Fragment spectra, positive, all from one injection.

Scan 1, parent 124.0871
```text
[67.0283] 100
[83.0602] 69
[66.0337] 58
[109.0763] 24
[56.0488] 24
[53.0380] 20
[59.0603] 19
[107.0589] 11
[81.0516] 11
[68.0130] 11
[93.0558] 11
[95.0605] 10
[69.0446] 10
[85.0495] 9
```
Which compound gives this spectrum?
Ion formula C6H10N3+; adduct and structure open. It comes off at 2.5 min.
Peaks: 53.0380 = C4H5+ loss of C2H5N3; 56.0488 = C3H6N+ loss of C3H4N2; 59.0603 = C2H7N2+ loss of C4H3N; 66.0337 = C4H4N+ loss of C2H6N2; 67.0283 = C3H3N2+ loss of C3H7N; 69.0446 = C3H5N2+ loss of C3H5N; 83.0602 = C4H7N2+ loss of C2H3N; 95.0605 = C5H7N2+ loss of CH3N

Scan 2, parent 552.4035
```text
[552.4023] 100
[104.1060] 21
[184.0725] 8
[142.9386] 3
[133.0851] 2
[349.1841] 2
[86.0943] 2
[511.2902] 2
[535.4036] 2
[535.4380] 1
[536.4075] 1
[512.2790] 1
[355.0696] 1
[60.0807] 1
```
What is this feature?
Fragments are those of a lysophosphatidylcholine. Mass fits LPC 20:0, C28H58NO7P, as [M+H]+. It comes off at 3.1 min.
Peaks: 60.0807 = C3H10N+; 104.1060 = C5H14NO+; 184.0725 = C5H15NO4P+; 552.4023 = C28H59NO7P+ (precursor)

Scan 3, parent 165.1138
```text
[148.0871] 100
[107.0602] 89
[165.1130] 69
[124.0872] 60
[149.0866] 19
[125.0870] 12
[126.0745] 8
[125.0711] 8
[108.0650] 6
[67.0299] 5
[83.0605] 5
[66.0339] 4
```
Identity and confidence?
Ion formula C8H13N4+; adduct and structure open. It comes off at 2.2 min.
Peaks: 66.0339 = C4H4N+ loss of C4H9N3; 67.0299 = C3H3N2+ loss of C5H10N2; 83.0605 = C4H7N2+ loss of C4H6N2; 107.0602 = C6H7N2+ loss of C2H6N2; 124.0872 = C6H10N3+ loss of C2H3N; 148.0871 = C8H10N3+ loss of NH3; 165.1130 = C8H13N4+ (precursor)

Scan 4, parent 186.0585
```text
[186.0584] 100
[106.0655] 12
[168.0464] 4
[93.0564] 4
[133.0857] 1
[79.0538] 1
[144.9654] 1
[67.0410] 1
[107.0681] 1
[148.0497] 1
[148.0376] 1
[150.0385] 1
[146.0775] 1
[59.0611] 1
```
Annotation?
Ion C8H12NO2S+, likely [M+H]+ of C8H11NO2S; structure open. It comes off at 3.1 min.
Peaks: 79.0538 = C6H7+; 93.0564 = C6H7N+•; 106.0655 = C7H8N+ loss of CH4O2S; 186.0584 = C8H12NO2S+ (precursor)

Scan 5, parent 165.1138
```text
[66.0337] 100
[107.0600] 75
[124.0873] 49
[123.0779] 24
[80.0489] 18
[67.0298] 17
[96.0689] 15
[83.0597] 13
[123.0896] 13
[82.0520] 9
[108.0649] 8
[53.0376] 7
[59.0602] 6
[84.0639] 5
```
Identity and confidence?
Ion formula C8H13N4+; adduct and structure open. It comes off at 2.8 min.
Peaks: 53.0376 = C4H5+; 59.0602 = C2H7N2+; 66.0337 = C4H4N+ loss of C4H9N3; 67.0298 = C3H3N2+ loss of C5H10N2; 80.0489 = C5H6N+ loss of C3H7N3; 83.0597 = C4H7N2+ loss of C4H6N2; 107.0600 = C6H7N2+ loss of C2H6N2; 123.0779 = C6H9N3+•; 124.0873 = C6H10N3+ loss of C2H3N

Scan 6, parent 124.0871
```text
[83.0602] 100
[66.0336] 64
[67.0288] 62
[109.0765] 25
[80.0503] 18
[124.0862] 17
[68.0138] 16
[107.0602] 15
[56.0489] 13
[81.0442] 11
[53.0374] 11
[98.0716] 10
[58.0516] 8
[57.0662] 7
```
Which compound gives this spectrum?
Ion formula C6H10N3+; adduct and structure open. Possibly formed in the source. It comes off at 2.0 min.
Peaks: 56.0489 = C3H6N+ loss of C3H4N2; 66.0336 = C4H4N+ loss of C2H6N2; 67.0288 = C3H3N2+ loss of C3H7N; 80.0503 = C5H6N+ loss of CH4N2; 81.0442 = C4H5N2+ loss of C2H5N; 83.0602 = C4H7N2+ loss of C2H3N; 98.0716 = C4H8N3+ loss of C2H2; 107.0602 = C6H7N2+ loss of NH3; 124.0862 = C6H10N3+ (precursor)

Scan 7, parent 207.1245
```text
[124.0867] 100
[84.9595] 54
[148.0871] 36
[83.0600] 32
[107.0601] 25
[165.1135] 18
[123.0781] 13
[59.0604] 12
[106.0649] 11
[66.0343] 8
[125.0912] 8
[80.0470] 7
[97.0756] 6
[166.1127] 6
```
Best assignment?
Ion formula C10H15N4O+; adduct and structure open. It comes off at 2.4 min.
Peaks: 59.0604 = C2H7N2+; 66.0343 = C4H4N+; 83.0600 = C4H7N2+; 97.0756 = C5H9N2+; 106.0649 = C7H8N+; 107.0601 = C6H7N2+; 123.0781 = C6H9N3+•; 124.0867 = C6H10N3+ loss of C4H5NO; 148.0871 = C8H10N3+ loss of C2H5NO; 165.1135 = C8H13N4+ loss of C2H2O

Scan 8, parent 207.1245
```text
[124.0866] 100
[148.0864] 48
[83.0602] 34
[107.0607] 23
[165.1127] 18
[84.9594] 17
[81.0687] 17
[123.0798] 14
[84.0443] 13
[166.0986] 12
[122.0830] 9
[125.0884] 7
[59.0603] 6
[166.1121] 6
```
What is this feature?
Ion formula C10H15N4O+; adduct and structure open. It comes off at 2.9 min.
Peaks: 59.0603 = C2H7N2+; 81.0687 = C6H9+; 83.0602 = C4H7N2+; 84.0443 = C4H6NO+; 107.0607 = C6H7N2+; 123.0798 = C8H11O+ loss of C2H4N4; 124.0866 = C6H10N3+ loss of C4H5NO; 148.0864 = C8H10N3+ loss of C2H5NO; 165.1127 = C8H13N4+ loss of C2H2O

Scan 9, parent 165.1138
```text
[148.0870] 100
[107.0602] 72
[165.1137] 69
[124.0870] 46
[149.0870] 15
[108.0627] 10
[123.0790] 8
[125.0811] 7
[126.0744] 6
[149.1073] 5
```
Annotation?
Ion formula C8H13N4+; adduct and structure open. It comes off at 2.7 min.
Peaks: 107.0602 = C6H7N2+ loss of C2H6N2; 124.0870 = C6H10N3+ loss of C2H3N; 125.0811 = C5H9N4+ loss of C3H4; 148.0870 = C8H10N3+ loss of NH3; 165.1137 = C8H13N4+ (precursor)

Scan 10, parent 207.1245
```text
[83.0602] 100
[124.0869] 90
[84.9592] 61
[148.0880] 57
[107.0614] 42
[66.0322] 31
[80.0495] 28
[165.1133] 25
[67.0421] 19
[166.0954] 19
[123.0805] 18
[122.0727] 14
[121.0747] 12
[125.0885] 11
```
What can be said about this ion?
Ion formula C10H15N4O+; adduct and structure open. It comes off at 2.3 min.
Peaks: 80.0495 = C5H6N+; 83.0602 = C4H7N2+; 122.0727 = C8H10O+•; 123.0805 = C8H11O+ loss of C2H4N4; 124.0869 = C6H10N3+ loss of C4H5NO; 165.1133 = C8H13N4+ loss of C2H2O

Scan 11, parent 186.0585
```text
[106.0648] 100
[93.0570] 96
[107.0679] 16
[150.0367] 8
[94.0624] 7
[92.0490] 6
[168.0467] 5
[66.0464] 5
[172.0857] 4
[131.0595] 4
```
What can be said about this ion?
Ion C8H12NO2S+, likely [M+H]+ of C8H11NO2S; structure open. It comes off at 2.5 min.
Peaks: 92.0490 = C6H6N+ loss of C2H6O2S; 93.0570 = C6H7N+•; 106.0648 = C7H8N+ loss of CH4O2S; 150.0367 = C8H8NS+ loss of 2 H2O; 168.0467 = C8H10NOS+ loss of H2O

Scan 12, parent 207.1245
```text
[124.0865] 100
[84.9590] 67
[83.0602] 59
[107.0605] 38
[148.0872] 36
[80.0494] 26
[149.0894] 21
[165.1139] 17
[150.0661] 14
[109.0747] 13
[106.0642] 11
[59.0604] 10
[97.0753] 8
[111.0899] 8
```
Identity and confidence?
Ion formula C10H15N4O+; adduct and structure open. It comes off at 1.8 min.
Peaks: 59.0604 = C2H7N2+; 80.0494 = C5H6N+; 83.0602 = C4H7N2+; 97.0753 = C5H9N2+; 106.0642 = C7H8N+; 107.0605 = C6H7N2+; 124.0865 = C6H10N3+ loss of C4H5NO; 148.0872 = C8H10N3+ loss of C2H5NO; 150.0661 = C7H8N3O+ loss of C3H7N; 165.1139 = C8H13N4+ loss of C2H2O

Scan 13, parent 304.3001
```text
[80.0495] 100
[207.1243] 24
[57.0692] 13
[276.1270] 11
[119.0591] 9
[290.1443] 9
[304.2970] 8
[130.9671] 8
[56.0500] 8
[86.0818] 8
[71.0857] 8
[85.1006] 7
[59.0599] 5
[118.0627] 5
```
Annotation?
Ion formula C21H38N+; adduct and structure open. Class: Pyridines and derivatives. It comes off at 1.8 min.
Peaks: 56.0500 = C3H6N+; 57.0692 = C4H9+; 71.0857 = C5H11+; 80.0495 = C5H6N+; 85.1006 = C6H13+; 304.2970 = C21H38N+ (precursor)

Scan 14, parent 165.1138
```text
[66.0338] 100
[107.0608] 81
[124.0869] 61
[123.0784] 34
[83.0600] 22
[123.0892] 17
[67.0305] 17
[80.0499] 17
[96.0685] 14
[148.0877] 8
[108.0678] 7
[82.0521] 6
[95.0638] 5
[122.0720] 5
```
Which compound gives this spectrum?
Ion formula C8H13N4+; adduct and structure open. It comes off at 2.2 min.
Peaks: 66.0338 = C4H4N+ loss of C4H9N3; 80.0499 = C5H6N+ loss of C3H7N3; 83.0600 = C4H7N2+ loss of C4H6N2; 107.0608 = C6H7N2+ loss of C2H6N2; 122.0720 = C6H8N3+ loss of C2H5N; 123.0784 = C6H9N3+•; 124.0869 = C6H10N3+ loss of C2H3N

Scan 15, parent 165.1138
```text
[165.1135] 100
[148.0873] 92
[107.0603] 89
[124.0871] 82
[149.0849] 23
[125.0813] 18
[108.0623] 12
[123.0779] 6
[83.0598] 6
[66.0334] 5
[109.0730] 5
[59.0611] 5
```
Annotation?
Ion formula C8H13N4+; adduct and structure open. It comes off at 2.8 min.
Peaks: 59.0611 = C2H7N2+; 66.0334 = C4H4N+ loss of C4H9N3; 83.0598 = C4H7N2+ loss of C4H6N2; 107.0603 = C6H7N2+ loss of C2H6N2; 124.0871 = C6H10N3+ loss of C2H3N; 125.0813 = C5H9N4+ loss of C3H4; 148.0873 = C8H10N3+ loss of NH3; 165.1135 = C8H13N4+ (precursor)

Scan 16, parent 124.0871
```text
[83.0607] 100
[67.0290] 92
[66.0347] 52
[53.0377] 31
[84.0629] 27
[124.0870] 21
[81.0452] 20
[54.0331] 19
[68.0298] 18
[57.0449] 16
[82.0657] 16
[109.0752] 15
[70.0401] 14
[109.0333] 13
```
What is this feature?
Ion formula C6H10N3+; adduct and structure open. It comes off at 3.0 min.
Peaks: 53.0377 = C4H5+ loss of C2H5N3; 54.0331 = C3H4N+ loss of C3H6N2; 57.0449 = C2H5N2+ loss of C4H5N; 66.0347 = C4H4N+ loss of C2H6N2; 67.0290 = C3H3N2+ loss of C3H7N; 81.0452 = C4H5N2+ loss of C2H5N; 82.0657 = C5H8N+ loss of CH2N2; 83.0607 = C4H7N2+ loss of C2H3N; 124.0870 = C6H10N3+ (precursor)

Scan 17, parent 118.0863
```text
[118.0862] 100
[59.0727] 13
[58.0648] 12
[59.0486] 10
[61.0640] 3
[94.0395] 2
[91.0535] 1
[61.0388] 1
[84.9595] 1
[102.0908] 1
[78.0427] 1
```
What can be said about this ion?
Ion formula C5H12NO2+; adduct and structure open. It comes off at 2.7 min.
Peaks: 58.0648 = C3H8N+ loss of C2H4O2; 59.0486 = C3H7O+ loss of C2H5NO; 61.0640 = C3H9O+ loss of C2H3NO; 118.0862 = C5H12NO2+ (precursor)
Possible structures for C5H12NO2 [M]+ (probability): methoxycarbonyl(trimethyl)azanium, COC(=O)[N+](C)(C)C 25%; C[N+](C)(C)COC=O (in silico) 4%; other 71%

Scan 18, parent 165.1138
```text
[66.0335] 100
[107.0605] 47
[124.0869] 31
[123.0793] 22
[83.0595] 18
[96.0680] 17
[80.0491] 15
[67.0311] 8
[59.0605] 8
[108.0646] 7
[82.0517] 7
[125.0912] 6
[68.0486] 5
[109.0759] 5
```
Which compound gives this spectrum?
Ion formula C8H13N4+; adduct and structure open. It comes off at 2.7 min.
Peaks: 59.0605 = C2H7N2+; 66.0335 = C4H4N+ loss of C4H9N3; 68.0486 = C4H6N+ loss of C4H7N3; 80.0491 = C5H6N+ loss of C3H7N3; 83.0595 = C4H7N2+ loss of C4H6N2; 107.0605 = C6H7N2+ loss of C2H6N2; 109.0759 = C6H9N2+ loss of C2H4N2; 123.0793 = C6H9N3+•; 124.0869 = C6H10N3+ loss of C2H3N

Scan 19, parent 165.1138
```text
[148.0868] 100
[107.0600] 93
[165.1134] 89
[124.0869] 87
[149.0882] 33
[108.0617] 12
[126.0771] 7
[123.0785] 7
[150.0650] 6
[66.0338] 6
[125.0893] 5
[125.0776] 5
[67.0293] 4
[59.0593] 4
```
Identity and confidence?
Ion formula C8H13N4+; adduct and structure open. It comes off at 3.3 min.
Peaks: 59.0593 = C2H7N2+; 66.0338 = C4H4N+ loss of C4H9N3; 67.0293 = C3H3N2+ loss of C5H10N2; 107.0600 = C6H7N2+ loss of C2H6N2; 124.0869 = C6H10N3+ loss of C2H3N; 148.0868 = C8H10N3+ loss of NH3; 165.1134 = C8H13N4+ (precursor)

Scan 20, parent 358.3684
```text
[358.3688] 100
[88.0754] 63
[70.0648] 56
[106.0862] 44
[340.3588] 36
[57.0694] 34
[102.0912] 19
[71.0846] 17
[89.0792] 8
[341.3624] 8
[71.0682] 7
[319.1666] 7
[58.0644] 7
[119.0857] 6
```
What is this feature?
Ion formula C22H48NO2+; adduct and structure open. It comes off at 2.3 min.
Peaks: 57.0694 = C4H9+; 71.0846 = C5H11+; 358.3688 = C22H48NO2+ (precursor)

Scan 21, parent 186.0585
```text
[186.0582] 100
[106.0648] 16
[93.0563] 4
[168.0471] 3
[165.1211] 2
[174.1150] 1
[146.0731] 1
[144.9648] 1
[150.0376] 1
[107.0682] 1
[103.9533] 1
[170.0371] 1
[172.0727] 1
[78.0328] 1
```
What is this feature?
Ion C8H12NO2S+, likely [M+H]+ of C8H11NO2S; structure open. It comes off at 2.5 min.
Peaks: 78.0328 = C5H4N+; 93.0563 = C6H7N+•; 106.0648 = C7H8N+ loss of CH4O2S; 150.0376 = C8H8NS+ loss of 2 H2O; 168.0471 = C8H10NOS+ loss of H2O; 186.0582 = C8H12NO2S+ (precursor)

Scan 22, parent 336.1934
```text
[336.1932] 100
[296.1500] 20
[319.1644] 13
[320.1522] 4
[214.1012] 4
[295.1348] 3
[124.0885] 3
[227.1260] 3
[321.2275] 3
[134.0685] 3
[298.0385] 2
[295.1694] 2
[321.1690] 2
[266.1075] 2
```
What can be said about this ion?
Unknown. It comes off at 2.8 min.

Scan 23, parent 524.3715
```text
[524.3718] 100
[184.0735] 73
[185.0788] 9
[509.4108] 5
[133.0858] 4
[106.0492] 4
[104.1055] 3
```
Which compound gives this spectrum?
Level 3: LPC 18:0 | C26H54NO7P | [M+H]+. The spectrum gives chain length, not branching or attachment site. It comes off at 2.0 min.
Peaks: 106.0492 = C3H8NO3+; 184.0735 = C5H15NO4P+; 524.3718 = C26H55NO7P+ (precursor)

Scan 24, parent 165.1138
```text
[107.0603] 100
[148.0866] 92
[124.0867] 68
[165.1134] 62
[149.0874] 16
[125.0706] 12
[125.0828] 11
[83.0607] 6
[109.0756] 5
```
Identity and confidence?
Ion formula C8H13N4+; adduct and structure open. It comes off at 2.2 min.
Peaks: 83.0607 = C4H7N2+ loss of C4H6N2; 107.0603 = C6H7N2+ loss of C2H6N2; 109.0756 = C6H9N2+ loss of C2H4N2; 124.0867 = C6H10N3+ loss of C2H3N; 125.0828 = C5H9N4+ loss of C3H4; 148.0866 = C8H10N3+ loss of NH3; 165.1134 = C8H13N4+ (precursor)

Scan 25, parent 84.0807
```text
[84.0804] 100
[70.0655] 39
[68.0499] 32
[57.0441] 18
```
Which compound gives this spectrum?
Ion formula C5H10N+; adduct and structure open. It comes off at 2.1 min.
Peaks: 68.0499 = C4H6N+ loss of CH4; 70.0655 = C4H8N+ loss of CH2; 84.0804 = C5H10N+ (precursor)

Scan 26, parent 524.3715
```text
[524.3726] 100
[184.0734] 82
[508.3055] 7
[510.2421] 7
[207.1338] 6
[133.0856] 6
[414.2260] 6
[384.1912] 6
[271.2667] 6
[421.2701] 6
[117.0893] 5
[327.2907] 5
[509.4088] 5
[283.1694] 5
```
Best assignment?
Ion formula C26H55NO7P+; adduct and structure open. It comes off at 2.1 min.
Peaks: 184.0734 = C5H15NO4P+; 283.1694 = C19H23O2+; 421.2701 = C21H42O6P+; 524.3726 = C26H55NO7P+ (precursor)

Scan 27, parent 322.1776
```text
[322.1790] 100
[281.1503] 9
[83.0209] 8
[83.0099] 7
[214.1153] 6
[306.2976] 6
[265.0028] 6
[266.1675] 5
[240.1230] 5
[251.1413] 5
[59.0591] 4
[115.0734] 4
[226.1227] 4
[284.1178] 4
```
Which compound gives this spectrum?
Unassigned. It comes off at 2.8 min.

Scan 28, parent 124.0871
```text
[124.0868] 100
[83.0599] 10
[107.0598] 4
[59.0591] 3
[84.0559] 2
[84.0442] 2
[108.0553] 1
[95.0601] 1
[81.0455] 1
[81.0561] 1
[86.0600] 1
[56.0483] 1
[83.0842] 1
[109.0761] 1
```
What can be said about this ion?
Ion formula C6H10N3+; adduct and structure open. It comes off at 2.5 min.
Peaks: 81.0455 = C4H5N2+ loss of C2H5N; 83.0599 = C4H7N2+ loss of C2H3N; 84.0559 = C3H6N3+ loss of C3H4; 95.0601 = C5H7N2+ loss of CH3N; 107.0598 = C6H7N2+ loss of NH3; 108.0553 = C5H6N3+ loss of CH4; 124.0868 = C6H10N3+ (precursor)

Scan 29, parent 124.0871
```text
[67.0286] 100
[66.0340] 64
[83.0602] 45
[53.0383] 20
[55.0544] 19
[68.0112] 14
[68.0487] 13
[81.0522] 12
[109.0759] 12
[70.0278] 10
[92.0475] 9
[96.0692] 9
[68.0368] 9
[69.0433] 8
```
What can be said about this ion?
Ion formula C6H10N3+; adduct and structure open. It comes off at 3.0 min.
Peaks: 53.0383 = C4H5+ loss of C2H5N3; 55.0544 = C4H7+ loss of C2H3N3; 66.0340 = C4H4N+ loss of C2H6N2; 67.0286 = C3H3N2+ loss of C3H7N; 68.0487 = C4H6N+ loss of C2H4N2; 83.0602 = C4H7N2+ loss of C2H3N

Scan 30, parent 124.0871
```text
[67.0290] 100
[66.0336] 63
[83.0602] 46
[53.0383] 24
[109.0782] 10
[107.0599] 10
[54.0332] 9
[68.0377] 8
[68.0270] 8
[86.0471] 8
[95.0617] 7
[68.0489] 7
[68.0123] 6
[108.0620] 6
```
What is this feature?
Ion formula C6H10N3+; adduct and structure open. Class: Diazines. It comes off at 2.5 min.
Peaks: 53.0383 = C4H5+ loss of C2H5N3; 54.0332 = C3H4N+ loss of C3H6N2; 66.0336 = C4H4N+ loss of C2H6N2; 67.0290 = C3H3N2+ loss of C3H7N; 68.0489 = C4H6N+ loss of C2H4N2; 83.0602 = C4H7N2+ loss of C2H3N; 107.0599 = C6H7N2+ loss of NH3

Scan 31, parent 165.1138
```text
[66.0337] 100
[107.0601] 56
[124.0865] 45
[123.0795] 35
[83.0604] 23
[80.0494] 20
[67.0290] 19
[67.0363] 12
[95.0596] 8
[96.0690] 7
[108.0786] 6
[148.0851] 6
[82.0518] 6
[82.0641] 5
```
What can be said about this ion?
Ion formula C8H13N4+; adduct and structure open. It comes off at 2.2 min.
Peaks: 66.0337 = C4H4N+ loss of C4H9N3; 67.0290 = C3H3N2+ loss of C5H10N2; 80.0494 = C5H6N+ loss of C3H7N3; 82.0641 = C5H8N+ loss of C3H5N3; 83.0604 = C4H7N2+ loss of C4H6N2; 95.0596 = C5H7N2+ loss of C3H6N2; 107.0601 = C6H7N2+ loss of C2H6N2; 123.0795 = C6H9N3+•; 124.0865 = C6H10N3+ loss of C2H3N

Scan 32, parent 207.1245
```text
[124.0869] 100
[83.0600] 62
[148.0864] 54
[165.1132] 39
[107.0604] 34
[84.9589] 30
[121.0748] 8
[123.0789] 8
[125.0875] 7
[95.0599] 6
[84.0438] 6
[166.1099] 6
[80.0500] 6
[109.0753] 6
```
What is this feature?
Ion formula C10H15N4O+; adduct and structure open. It comes off at 2.8 min.
Peaks: 80.0500 = C5H6N+; 83.0600 = C4H7N2+; 84.0438 = C4H6NO+; 95.0599 = C5H7N2+; 107.0604 = C6H7N2+; 109.0753 = C6H9N2+ loss of C4H6N2O; 121.0748 = C7H9N2+ loss of C3H6N2O; 124.0869 = C6H10N3+ loss of C4H5NO; 148.0864 = C8H10N3+ loss of C2H5NO; 165.1132 = C8H13N4+ loss of C2H2O

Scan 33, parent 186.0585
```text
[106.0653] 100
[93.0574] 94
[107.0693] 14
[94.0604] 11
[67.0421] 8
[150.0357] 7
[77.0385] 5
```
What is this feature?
Ion C8H12NO2S+, likely [M+H]+ of C8H11NO2S; structure open. It comes off at 2.0 min.
Peaks: 77.0385 = C6H5+; 93.0574 = C6H7N+•; 106.0653 = C7H8N+ loss of CH4O2S

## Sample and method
Sample metadata: run type: pooled QC; method: lipidomics CSH positive MS/MS
Title: Metabolomics Workbench ST000354 - GNPS - Metabolite comparison of mouse gastric tissue and glands
MassIVE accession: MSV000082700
